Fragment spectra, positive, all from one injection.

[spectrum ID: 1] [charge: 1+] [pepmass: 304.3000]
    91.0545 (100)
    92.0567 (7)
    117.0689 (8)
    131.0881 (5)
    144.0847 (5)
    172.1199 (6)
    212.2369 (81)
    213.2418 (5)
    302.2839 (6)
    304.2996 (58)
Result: Assigned ions: 212.2369 C14H30N+, 117.0689 C9H9+, 91.0545 C7H7+. [M]+ of C21H38N: Benzododecinium, CCCCCCCCCCCC[N+](C)(C)Cc1ccccc1, or an isomer much like it. Class: Benzene and substituted derivatives. (p = 0.94). RT = 6.2 min.
Possible structures for C21H38N [M]+ (probability): Benzododecinium, CCCCCCCCCCCC[N+](C)(C)Cc1ccccc1 0.94; none of these 0.06

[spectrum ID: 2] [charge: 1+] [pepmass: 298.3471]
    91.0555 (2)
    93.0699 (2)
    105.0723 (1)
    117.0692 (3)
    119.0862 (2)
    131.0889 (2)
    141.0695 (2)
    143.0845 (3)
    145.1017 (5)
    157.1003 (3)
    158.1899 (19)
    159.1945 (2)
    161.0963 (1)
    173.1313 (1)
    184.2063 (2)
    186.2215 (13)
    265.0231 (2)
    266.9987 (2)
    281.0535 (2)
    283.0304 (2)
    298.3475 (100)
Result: The ion is C20H44N+. Class: Organonitrogen compounds. (p = 0.97). RT = 6.5 min

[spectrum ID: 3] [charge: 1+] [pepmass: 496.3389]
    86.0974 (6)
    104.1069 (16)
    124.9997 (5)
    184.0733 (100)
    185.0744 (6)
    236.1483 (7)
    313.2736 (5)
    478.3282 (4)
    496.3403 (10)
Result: Assigned ions: 184.0733 C5H15NO4P+, 124.9997 C2H6O4P+, 104.1069 C5H14NO+. Lipid: LPC 16:0 (C24H50NO7P, [M+H]+). RT = 6.6 min

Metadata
Source: Gracilaria
Mass spectrometer: maXis
Study design: Untargeted LC-MS/MS profiling of extracts from different seaweed species collected in Hawaii. The design compares species; there are no interventions.
Preparation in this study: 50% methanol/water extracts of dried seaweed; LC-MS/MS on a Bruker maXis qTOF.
Material: seaweed thallus
Extract: 50% methanol/water
Study: Macroalgae samples from Kona, HI
